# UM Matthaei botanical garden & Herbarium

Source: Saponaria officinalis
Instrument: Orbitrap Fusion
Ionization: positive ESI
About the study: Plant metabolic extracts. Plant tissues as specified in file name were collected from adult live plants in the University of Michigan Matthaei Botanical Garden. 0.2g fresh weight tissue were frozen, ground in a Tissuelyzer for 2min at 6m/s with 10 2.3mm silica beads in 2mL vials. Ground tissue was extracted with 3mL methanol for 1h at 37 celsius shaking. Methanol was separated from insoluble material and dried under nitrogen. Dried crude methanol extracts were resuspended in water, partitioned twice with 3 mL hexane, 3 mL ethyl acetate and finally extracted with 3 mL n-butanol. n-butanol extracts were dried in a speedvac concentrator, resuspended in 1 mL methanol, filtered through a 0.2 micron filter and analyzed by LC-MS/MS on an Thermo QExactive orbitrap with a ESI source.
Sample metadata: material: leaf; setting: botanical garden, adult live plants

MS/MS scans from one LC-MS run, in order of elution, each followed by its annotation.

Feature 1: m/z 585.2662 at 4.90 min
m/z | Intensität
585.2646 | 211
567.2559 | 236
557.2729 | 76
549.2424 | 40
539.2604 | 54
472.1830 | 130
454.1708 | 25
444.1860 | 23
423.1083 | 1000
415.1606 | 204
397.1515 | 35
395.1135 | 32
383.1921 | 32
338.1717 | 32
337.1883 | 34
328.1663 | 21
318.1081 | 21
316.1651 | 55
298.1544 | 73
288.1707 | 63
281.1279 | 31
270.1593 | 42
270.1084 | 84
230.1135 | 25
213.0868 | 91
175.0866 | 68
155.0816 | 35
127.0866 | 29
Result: Likely formula C28H36N6O8 ([M+H]+, ion C28H37N6O8+).
Peak assignments: 175.0866 C10H11N2O+ | 213.0868 C9H13N2O4+ | 270.1084 C11H16N3O5+ | 270.1593 C16H20N3O+ | 288.1707 C16H22N3O2+ | 298.1544 C17H20N3O2+ | 316.1651 C17H22N3O3+ | 415.1606 C20H23N4O6+ | 423.1083 C23H19O8+ | 472.1830 C22H26N5O7+ | 539.2604 C27H35N6O6+ | 557.2729 C27H37N6O7+ | 567.2559 C28H35N6O7+ | 585.2646 C28H37N6O8+ precursor

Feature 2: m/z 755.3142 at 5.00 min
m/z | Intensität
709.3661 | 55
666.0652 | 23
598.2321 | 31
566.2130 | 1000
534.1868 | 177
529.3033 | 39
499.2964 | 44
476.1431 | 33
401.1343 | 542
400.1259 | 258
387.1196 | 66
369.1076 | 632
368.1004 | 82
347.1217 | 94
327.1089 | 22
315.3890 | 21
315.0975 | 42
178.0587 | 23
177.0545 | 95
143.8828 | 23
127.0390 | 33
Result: Unassigned.

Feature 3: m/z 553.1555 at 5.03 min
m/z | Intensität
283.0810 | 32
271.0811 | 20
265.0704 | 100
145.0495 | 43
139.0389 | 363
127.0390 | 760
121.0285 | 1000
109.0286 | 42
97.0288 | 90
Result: Ion formula C25H29O14+; adduct and structure open.
Peak assignments: 97.0288 C5H5O2+ | 109.0286 C6H5O2+ | 121.0285 C7H5O2+ | 139.0389 C7H7O3+ | 145.0495 C6H9O4+ | 265.0704 C13H13O6+

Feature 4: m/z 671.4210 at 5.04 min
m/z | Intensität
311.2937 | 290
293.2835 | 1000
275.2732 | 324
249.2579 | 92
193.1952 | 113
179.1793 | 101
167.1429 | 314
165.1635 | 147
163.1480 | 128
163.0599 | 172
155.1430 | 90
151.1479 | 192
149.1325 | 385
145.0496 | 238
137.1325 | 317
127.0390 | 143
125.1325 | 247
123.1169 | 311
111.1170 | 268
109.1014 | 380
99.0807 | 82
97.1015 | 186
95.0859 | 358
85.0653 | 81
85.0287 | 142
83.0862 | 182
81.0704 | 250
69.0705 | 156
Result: Likely formula C32H62O14 ([M+H]+, ion C32H63O14+).
Peak assignments: 69.0705 C5H9+ | 81.0704 C6H9+ | 83.0862 C6H11+ | 85.0287 C4H5O2+ | 85.0653 C5H9O+ | 95.0859 C7H11+ | 97.1015 C7H13+ | 99.0807 C6H11O+ | 109.1014 C8H13+ | 111.1170 C8H15+ | 123.1169 C9H15+ | 125.1325 C9H17+ | 137.1325 C10H17+ | 145.0496 C6H9O4+ | 149.1325 C11H17+ | 151.1479 C11H19+ | 155.1430 C10H19O+ | 163.0599 C6H11O5+ | 163.1480 C12H19+ | 165.1635 C12H21+ | 167.1429 C11H19O+ | 179.1793 C13H23+ | 193.1952 C14H25+ | 249.2579 C18H33+ | 275.2732 C20H35+ | 293.2835 C20H37O+ | 311.2937 C20H39O2+

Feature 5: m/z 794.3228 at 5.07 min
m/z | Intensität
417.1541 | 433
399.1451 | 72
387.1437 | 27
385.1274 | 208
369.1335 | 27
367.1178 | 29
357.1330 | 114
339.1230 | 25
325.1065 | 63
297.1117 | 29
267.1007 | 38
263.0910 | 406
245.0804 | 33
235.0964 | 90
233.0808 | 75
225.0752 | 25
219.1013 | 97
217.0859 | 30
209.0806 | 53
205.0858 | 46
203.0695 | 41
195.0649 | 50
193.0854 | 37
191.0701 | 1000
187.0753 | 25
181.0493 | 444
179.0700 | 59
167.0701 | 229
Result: Likely formula C38H48O17 ([M+NH4]+, ion C38H52NO17+).
Peak assignments: 167.0701 C9H11O3+ | 179.0700 C10H11O3+ | 181.0493 C9H9O4+ | 191.0701 C11H11O3+ | 195.0649 C10H11O4+ | 203.0695 C12H11O3+ | 205.0858 C12H13O3+ | 209.0806 C11H13O4+ | 219.1013 C13H15O3+ | 233.0808 C13H13O4+ | 235.0964 C13H15O4+ | 263.0910 C14H15O5+ | 325.1065 C19H17O5+ | 357.1330 C20H21O6+ | 385.1274 C21H21O7+ | 399.1451 C22H23O7+ | 417.1541 C22H25O8+

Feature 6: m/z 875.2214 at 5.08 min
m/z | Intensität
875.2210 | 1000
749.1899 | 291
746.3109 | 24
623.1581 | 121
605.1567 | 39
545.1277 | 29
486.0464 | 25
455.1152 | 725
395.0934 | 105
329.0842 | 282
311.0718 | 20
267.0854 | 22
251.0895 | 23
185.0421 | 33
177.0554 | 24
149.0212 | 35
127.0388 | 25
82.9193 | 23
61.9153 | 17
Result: Likely formula C38H44O22 ([M+Na]+, ion C38H44NaO22+).
Peak assignments: 149.0212 C6H6NaO3+ | 185.0421 C6H10NaO5+ | 329.0842 C12H18NaO9+ | 455.1152 C18H24NaO12+ | 605.1567 C21H33O20+ | 623.1581 C26H32NaO16+ | 749.1899 C32H38NaO19+ | 875.2210 C38H44NaO22+ precursor

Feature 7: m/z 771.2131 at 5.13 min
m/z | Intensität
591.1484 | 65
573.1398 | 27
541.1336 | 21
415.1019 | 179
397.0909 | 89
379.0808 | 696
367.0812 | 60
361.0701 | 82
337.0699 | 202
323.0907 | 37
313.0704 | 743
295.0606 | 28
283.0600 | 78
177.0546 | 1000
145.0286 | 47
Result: Ion formula C37H39O18+; adduct and structure open. Class: Flavonoids.
Peak assignments: 145.0286 C9H5O2+ | 177.0546 C10H9O3+ | 283.0600 C16H11O5+ | 313.0704 C17H13O6+ | 337.0699 C19H13O6+ | 361.0701 C21H13O6+ | 367.0812 C20H15O7+ | 379.0808 C21H15O7+ | 397.0909 C21H17O8+ | 415.1019 C21H19O9+ | 591.1484 C31H27O12+

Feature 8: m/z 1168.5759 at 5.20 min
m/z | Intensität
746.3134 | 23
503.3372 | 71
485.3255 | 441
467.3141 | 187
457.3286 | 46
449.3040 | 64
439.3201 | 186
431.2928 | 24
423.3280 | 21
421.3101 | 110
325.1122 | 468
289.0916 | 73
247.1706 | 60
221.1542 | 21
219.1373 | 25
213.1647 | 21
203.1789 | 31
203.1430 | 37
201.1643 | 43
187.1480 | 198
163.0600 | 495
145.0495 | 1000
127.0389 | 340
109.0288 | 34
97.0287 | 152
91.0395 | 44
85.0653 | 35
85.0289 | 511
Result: Likely formula C54H86O26 ([M+NH4]+, ion C54H90NO26+). Class: Prenol lipids.
Peak assignments: 85.0289 C4H5O2+ | 91.0395 C3H7O3+ | 97.0287 C5H5O2+ | 145.0495 C6H9O4+ | 163.0600 C6H11O5+ | 187.1480 C14H19+ | 201.1643 C15H21+ | 289.0916 C12H17O8+ | 325.1122 C12H21O10+ | 421.3101 C29H41O2+ | 439.3201 C29H43O3+ | 449.3040 C30H41O3+ | 467.3141 C30H43O4+ | 485.3255 C30H45O5+ | 503.3372 C30H47O6+

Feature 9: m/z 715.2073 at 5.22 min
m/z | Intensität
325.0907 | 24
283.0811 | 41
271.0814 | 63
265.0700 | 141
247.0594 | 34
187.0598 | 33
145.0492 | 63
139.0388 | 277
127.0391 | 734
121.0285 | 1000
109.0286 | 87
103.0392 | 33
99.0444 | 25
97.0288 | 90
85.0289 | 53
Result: Tentative composition C31H39O19+.
Peak assignments: 85.0289 C4H5O2+ | 97.0288 C5H5O2+ | 109.0286 C6H5O2+ | 121.0285 C7H5O2+ | 139.0388 C7H7O3+ | 145.0492 C6H9O4+ | 265.0700 C13H13O6+ | 271.0814 C12H15O7+ | 283.0811 C13H15O7+

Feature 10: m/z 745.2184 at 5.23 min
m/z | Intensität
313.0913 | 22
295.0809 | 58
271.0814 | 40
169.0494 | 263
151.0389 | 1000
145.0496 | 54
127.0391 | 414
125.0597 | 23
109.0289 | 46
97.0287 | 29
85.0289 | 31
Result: Tentative composition C32H41O20+.
Peak assignments: 109.0289 C6H5O2+ | 145.0496 C6H9O4+ | 151.0389 C8H7O3+ | 169.0494 C8H9O4+ | 271.0814 C12H15O7+ | 295.0809 C14H15O7+

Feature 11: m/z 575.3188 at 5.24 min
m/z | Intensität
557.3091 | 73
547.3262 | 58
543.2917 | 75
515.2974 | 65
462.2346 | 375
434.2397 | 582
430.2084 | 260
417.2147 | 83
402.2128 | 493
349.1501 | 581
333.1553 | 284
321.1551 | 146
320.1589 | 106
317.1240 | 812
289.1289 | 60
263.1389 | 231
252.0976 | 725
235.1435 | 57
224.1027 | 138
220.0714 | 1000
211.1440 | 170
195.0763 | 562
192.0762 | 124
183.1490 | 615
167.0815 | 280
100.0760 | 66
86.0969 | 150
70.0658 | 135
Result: Likely formula C28H42N6O7 ([M+H]+, ion C28H43N6O7+). Class: Carboxylic acids and derivatives.
Peak assignments: 70.0658 C4H8N+ | 86.0969 C5H12N+ | 100.0760 C5H10NO+ | 167.0815 C8H11N2O2+ | 183.1490 C10H19N2O+ | 192.0762 C9H10N3O2+ | 195.0763 C9H11N2O3+ | 211.1440 C11H19N2O2+ | 220.0714 C10H10N3O3+ | 224.1027 C10H14N3O3+ | 235.1435 C13H19N2O2+ | 252.0976 C11H14N3O4+ | 263.1389 C14H19N2O3+ | 317.1240 C15H17N4O4+ | 321.1551 C15H21N4O4+ | 333.1553 C16H21N4O4+ | 349.1501 C16H21N4O5+ | 402.2128 C20H28N5O4+ | 430.2084 C21H28N5O5+ | 434.2397 C21H32N5O5+ | 462.2346 C22H32N5O6+ | 515.2974 C26H39N6O5+ | 543.2917 C27H39N6O6+ | 557.3091 C28H41N6O6+

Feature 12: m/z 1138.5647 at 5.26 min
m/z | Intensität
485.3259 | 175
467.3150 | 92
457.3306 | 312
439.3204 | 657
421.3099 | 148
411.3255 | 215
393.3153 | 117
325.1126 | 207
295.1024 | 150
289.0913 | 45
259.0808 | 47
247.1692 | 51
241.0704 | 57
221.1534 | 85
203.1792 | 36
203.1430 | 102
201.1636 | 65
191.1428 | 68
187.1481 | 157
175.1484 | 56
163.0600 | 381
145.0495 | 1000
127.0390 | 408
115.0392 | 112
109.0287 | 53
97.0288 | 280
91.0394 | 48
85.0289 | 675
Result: Level 3: C53H84O25 | [M+NH4]+ | Saponarioside G or isomer | CC1(C)CCC2(C(=O)OC3OC(COC4OC(CO)C(O)C(O)C4O)C(O)C(OC4OC(CO)C(O)C(O)C4O)C3O)C(O)CC3(C)C(=CCC4C5(C)CCC(OC6OCC(O)C(O)C6O)C(C)(C(=O)O)C5CCC43C)C2C1. (Lipids and lipid-like molecules / Prenol lipids).
Peak assignments: 85.0289 C4H5O2+ | 91.0394 C3H7O3+ | 97.0288 C5H5O2+ | 109.0287 C6H5O2+ | 115.0392 C5H7O3+ | 145.0495 C6H9O4+ | 163.0600 C6H11O5+ | 175.1484 C13H19+ | 187.1481 C14H19+ | 191.1428 C13H19O+ | 201.1636 C15H21+ | 203.1430 C14H19O+ | 203.1792 C15H23+ | 221.1534 C14H21O2+ | 247.1692 C16H23O2+ | 393.3153 C28H41O+ | 411.3255 C28H43O2+ | 421.3099 C29H41O2+ | 439.3204 C29H43O3+ | 467.3150 C30H43O4+

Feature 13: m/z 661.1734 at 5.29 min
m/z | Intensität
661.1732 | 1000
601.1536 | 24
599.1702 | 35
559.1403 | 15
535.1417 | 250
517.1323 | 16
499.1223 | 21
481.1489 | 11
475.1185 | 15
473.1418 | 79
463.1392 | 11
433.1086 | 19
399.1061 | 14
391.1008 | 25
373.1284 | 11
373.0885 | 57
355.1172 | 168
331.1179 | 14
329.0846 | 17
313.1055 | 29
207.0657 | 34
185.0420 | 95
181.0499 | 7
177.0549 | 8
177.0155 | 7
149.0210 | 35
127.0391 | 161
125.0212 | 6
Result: Likely formula C29H34O16 ([M+Na]+, ion C29H34NaO16+). Class: Saccharolipids.
Peak assignments: 149.0210 C6H6NaO3+ | 185.0420 C6H10NaO5+ | 207.0657 C11H11O4+ | 313.1055 C16H18NaO5+ | 329.0846 C12H18NaO9+ | 331.1179 C18H19O6+ | 355.1172 C20H19O6+ | 373.0885 C17H18NaO8+ | 373.1284 C20H21O7+ | 391.1008 C17H20NaO9+ | 399.1061 C19H20NaO8+ | 463.1392 C26H23O8+ | 473.1418 C22H26NaO10+ | 481.1489 C26H25O9+ | 499.1223 C23H24NaO11+ | 517.1323 C23H26NaO12+ | 535.1417 C23H28NaO13+ | 601.1536 C27H30NaO14+ | 661.1732 C29H34NaO16+ precursor

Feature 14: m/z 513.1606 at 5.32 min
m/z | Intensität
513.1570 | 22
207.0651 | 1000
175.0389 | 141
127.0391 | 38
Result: Ion formula C23H29O13+; adduct and structure open.
Peak assignments: 175.0389 C10H7O3+ | 207.0651 C11H11O4+ | 513.1570 C23H29O13+ precursor

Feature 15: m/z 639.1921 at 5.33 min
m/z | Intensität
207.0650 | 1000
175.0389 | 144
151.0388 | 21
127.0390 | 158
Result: Ion formula C29H35O16+; adduct and structure open.
Peak assignments: 175.0389 C10H7O3+ | 207.0650 C11H11O4+

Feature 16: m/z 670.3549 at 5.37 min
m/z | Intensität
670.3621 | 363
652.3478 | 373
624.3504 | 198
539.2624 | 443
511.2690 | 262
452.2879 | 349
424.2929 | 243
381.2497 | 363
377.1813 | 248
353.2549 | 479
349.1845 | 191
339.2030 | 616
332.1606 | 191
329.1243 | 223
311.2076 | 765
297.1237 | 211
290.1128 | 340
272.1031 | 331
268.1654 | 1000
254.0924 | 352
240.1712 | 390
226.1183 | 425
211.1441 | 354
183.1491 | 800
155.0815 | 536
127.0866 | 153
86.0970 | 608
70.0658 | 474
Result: Likely formula C33H47N7O8 ([M+H]+, ion C33H48N7O8+). Class: Carboxylic acids and derivatives.
Peak assignments: 70.0658 C4H8N+ | 86.0970 C5H12N+ | 127.0866 C6H11N2O+ | 155.0815 C7H11N2O2+ | 183.1491 C10H19N2O+ | 211.1441 C11H19N2O2+ | 226.1183 C10H16N3O3+ | 240.1712 C12H22N3O2+ | 254.0924 C14H12N3O2+ | 268.1654 C13H22N3O3+ | 272.1031 C14H14N3O3+ | 290.1128 C14H16N3O4+ | 297.1237 C17H17N2O3+ | 311.2076 C15H27N4O3+ | 332.1606 C17H22N3O4+ | 339.2030 C16H27N4O4+ | 353.2549 C18H33N4O3+ | 377.1813 C18H25N4O5+ | 424.2929 C21H38N5O4+ | 452.2879 C22H38N5O5+ | 624.3504 C32H46N7O6+ | 670.3621 C33H48N7O8+ precursor

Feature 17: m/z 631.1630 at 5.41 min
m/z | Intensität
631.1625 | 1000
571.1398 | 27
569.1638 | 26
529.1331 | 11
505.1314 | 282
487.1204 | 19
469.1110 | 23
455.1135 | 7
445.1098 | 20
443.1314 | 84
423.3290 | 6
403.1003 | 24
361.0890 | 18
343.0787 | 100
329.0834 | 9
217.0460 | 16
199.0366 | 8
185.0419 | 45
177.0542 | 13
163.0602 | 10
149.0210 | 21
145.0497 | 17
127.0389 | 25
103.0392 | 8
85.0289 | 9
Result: Likely formula C28H32O15 ([M+Na]+, ion C28H32NaO15+).
Peak assignments: 145.0497 C6H9O4+ | 149.0210 C6H6NaO3+ | 177.0542 C10H9O3+ | 185.0419 C6H10NaO5+ | 343.0787 C16H16NaO7+ | 361.0890 C16H18NaO8+ | 403.1003 C18H20NaO9+ | 443.1314 C21H24NaO9+ | 445.1098 C20H22NaO10+ | 469.1110 C22H22NaO10+ | 487.1204 C22H24NaO11+ | 505.1314 C22H26NaO12+ | 569.1638 C27H30NaO12+ | 631.1625 C28H32NaO15+ precursor

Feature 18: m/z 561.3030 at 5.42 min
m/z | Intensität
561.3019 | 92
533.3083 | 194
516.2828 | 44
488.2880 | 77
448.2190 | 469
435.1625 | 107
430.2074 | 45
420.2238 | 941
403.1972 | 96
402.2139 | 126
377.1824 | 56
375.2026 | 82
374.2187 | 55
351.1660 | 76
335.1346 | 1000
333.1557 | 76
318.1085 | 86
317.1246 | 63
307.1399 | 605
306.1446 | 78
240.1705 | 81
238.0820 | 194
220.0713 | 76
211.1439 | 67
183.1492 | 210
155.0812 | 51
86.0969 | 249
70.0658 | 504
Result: Likely formula C27H40N6O7 ([M+H]+, ion C27H41N6O7+).
Peak assignments: 70.0658 C4H8N+ | 86.0969 C5H12N+ | 155.0812 C7H11N2O2+ | 183.1492 C10H19N2O+ | 211.1439 C11H19N2O2+ | 220.0713 C10H10N3O3+ | 238.0820 C10H12N3O4+ | 240.1705 C12H22N3O2+ | 306.1446 C15H20N3O4+ | 307.1399 C14H19N4O4+ | 317.1246 C15H17N4O4+ | 318.1085 C15H16N3O5+ | 333.1557 C16H21N4O4+ | 335.1346 C15H19N4O5+ | 351.1660 C16H23N4O5+ | 375.2026 C19H27N4O4+ | 377.1824 C18H25N4O5+ | 402.2139 C20H28N5O4+ | 403.1972 C20H27N4O5+ | 420.2238 C20H30N5O5+ | 430.2074 C21H28N5O5+ | 435.1625 C18H23N6O7+ | 448.2190 C21H30N5O6+ | 488.2880 C25H38N5O5+ | 516.2828 C26H38N5O6+ | 533.3083 C26H41N6O6+ | 561.3019 C27H41N6O7+ precursor

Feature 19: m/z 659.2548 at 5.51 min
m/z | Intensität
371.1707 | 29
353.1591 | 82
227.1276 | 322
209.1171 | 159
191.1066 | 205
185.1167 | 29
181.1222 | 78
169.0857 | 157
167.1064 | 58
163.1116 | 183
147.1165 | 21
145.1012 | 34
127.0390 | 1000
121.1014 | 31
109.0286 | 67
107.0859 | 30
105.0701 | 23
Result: Ion formula C30H43O16+; adduct and structure open.
Peak assignments: 109.0286 C6H5O2+ | 163.1116 C11H15O+ | 167.1064 C10H15O2+ | 169.0857 C9H13O3+ | 181.1222 C11H17O2+ | 191.1066 C12H15O2+ | 209.1171 C12H17O3+ | 227.1276 C12H19O4+ | 353.1591 C18H25O7+

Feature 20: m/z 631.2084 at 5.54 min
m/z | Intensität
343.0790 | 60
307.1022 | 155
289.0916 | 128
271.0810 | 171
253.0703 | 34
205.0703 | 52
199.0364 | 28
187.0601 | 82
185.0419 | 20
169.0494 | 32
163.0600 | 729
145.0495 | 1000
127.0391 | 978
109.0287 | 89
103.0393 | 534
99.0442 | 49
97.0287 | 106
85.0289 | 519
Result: Ion formula C24H39O19+; adduct and structure open.
Peak assignments: 85.0289 C4H5O2+ | 97.0287 C5H5O2+ | 99.0442 C5H7O2+ | 103.0393 C4H7O3+ | 109.0287 C6H5O2+ | 145.0495 C6H9O4+ | 163.0600 C6H11O5+ | 187.0601 C8H11O5+ | 205.0703 C8H13O6+ | 271.0810 C12H15O7+ | 289.0916 C12H17O8+ | 307.1022 C12H19O9+

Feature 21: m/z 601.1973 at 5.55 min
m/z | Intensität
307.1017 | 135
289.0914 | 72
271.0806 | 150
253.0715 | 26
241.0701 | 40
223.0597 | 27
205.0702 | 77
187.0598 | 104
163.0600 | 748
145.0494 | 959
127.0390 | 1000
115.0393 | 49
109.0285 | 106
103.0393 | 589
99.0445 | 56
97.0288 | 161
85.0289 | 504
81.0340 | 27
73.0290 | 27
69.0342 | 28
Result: Ion formula C23H37O18+; adduct and structure open.
Peak assignments: 85.0289 C4H5O2+ | 97.0288 C5H5O2+ | 99.0445 C5H7O2+ | 103.0393 C4H7O3+ | 109.0285 C6H5O2+ | 115.0393 C5H7O3+ | 145.0494 C6H9O4+ | 163.0600 C6H11O5+ | 187.0598 C8H11O5+ | 205.0702 C8H13O6+ | 271.0806 C12H15O7+ | 289.0914 C12H17O8+ | 307.1017 C12H19O9+

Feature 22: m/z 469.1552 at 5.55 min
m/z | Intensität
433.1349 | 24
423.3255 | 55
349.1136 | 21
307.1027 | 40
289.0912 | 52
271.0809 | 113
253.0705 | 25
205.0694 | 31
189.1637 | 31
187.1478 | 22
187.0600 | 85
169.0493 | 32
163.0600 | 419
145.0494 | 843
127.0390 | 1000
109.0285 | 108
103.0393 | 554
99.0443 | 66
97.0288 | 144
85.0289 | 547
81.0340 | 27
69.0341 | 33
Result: Ion formula C18H29O14+; adduct and structure open.
Peak assignments: 85.0289 C4H5O2+ | 97.0288 C5H5O2+ | 99.0443 C5H7O2+ | 103.0393 C4H7O3+ | 109.0285 C6H5O2+ | 145.0494 C6H9O4+ | 163.0600 C6H11O5+ | 187.0600 C8H11O5+ | 271.0809 C12H15O7+ | 289.0912 C12H17O8+
